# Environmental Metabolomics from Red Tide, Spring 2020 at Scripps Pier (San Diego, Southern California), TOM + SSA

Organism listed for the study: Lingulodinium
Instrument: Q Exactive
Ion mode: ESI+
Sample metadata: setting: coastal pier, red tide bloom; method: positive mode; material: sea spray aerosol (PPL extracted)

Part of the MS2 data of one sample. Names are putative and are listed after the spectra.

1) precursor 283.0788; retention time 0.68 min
[283.079,100] = precursor, [265.069,10] = C11H14NaO6+ (H2O lost), [193.084,7] = C9H14NaO3+ (C2H2O4 lost), [89.060,6] = C4H9O2+, [221.079,4] = C10H14NaO4+ (CH2O3 lost), [239.089,4] = C10H16NaO5+ (CO2 lost), [265.105,4], [133.086,3], [251.089,3], [223.058,3] = C9H12NaO5+ (C2H4O2 lost), [237.074,3] = C10H14NaO5+ (CH2O2 lost), [164.920,2], [179.068,2] = C8H12NaO3+, [195.063,2] = C8H12NaO4+ (C3H4O3 lost), [165.052,2] = C7H10NaO3+, [167.032,2] = C6H8NaO4+, [251.053,2] = C10H12NaO6+ (CH4O lost), [221.114,1], [225.037,1] = C8H10NaO6+ (C3H6O lost), [141.016,1] = C4H6NaO4+, [153.091,1] = C9H13O2+, [239.053,1] = C9H12NaO6+ (C2H4O lost), [207.063,1] = C9H12NaO4+ (C2H4O3 lost), [139.037,1] = C5H8NaO3+, [171.102,1] = C9H15O3+, [155.031,1] = C5H8NaO4+, [209.079,1] = C9H14NaO4+ (C2H2O3 lost), [80.949,1]
2) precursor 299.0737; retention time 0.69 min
[299.074,100] = precursor, [281.064,12] = C11H14NaO7+ (H2O lost), [281.100,9], [267.084,7], [241.006,6], [181.047,5] = C7H10NaO4+, [209.079,5] = C9H14NaO4+ (C2H2O4 lost), [267.048,5] = C10H12NaO7+ (CH4O lost), [253.069,5] = C10H14NaO6+ (CH2O2 lost), [195.063,5] = C8H12NaO4+, [237.073,4] = C10H14NaO5+ (CH2O3 lost), [255.083,4], [80.948,4], [239.053,4] = C9H12NaO6+ (C2H4O2 lost), [155.032,4] = C5H8NaO4+, [219.061,3], [141.016,3] = C4H6NaO4+, [165.053,2] = C7H10NaO3+, [197.042,2] = C7H10NaO5+, [223.058,2] = C9H12NaO5+ (C2H4O3 lost), [179.068,2] = C8H12NaO3+, [237.110,2], [169.047,2] = C6H10NaO4+, [139.037,2] = C5H8NaO3+, [167.032,2] = C6H8NaO4+, [211.057,2], [239.088,2], [263.091,2]
3) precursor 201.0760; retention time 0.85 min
[155.070,100] = C8H11O3+ (CH2O2 lost), [137.060,73] = C8H9O2+ (CH2O2 + H2O lost), [95.050,53] = C6H7O+, [141.055,49] = C7H9O3+ (C2H4O2 lost), [183.065,41] = C9H11O4+ (H2O lost), [109.065,40] = C7H9O+ (C2H4O4 lost), [99.045,39], [85.029,38] = C4H5O2+, [95.086,32] = C7H11+, [165.055,31] = C9H9O3+ (2 H2O lost), [113.060,27] = C6H9O2+ (C3H4O3 lost), [123.044,27] = C7H7O2+ (C2H6O3 lost), [81.071,23] = C6H9+, [93.070,22] = C7H9+, [165.091,21], [201.075,20] = precursor, [137.096,19], [123.081,19], [119.086,18], [127.076,14] = C7H11O2+ (C2H2O3 lost), [109.102,14], [101.024,14], [97.065,12] = C6H9O+, [83.050,12], [111.045,11], [91.055,11] = C7H7+, [183.101,10], [125.060,9] = C7H9O2+ (C2H4O3 lost)

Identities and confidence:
1 (283.0788): The ion is C11H16NaO7+.
2 (299.0737): Ion C11H16NaO8+, likely [M+Na]+ of C11H16O8; structure open.
3 (201.0760): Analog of Hydroxyphenyllactic acid (O=C(O)C(O)Cc1ccc(O)cc1); mass difference +18.0106, +H2O. Ion formula C9H13O5+. Reads as water added: a hydrated form, or a less dehydrated ion of the same compound. The formula is firmer than the structure.
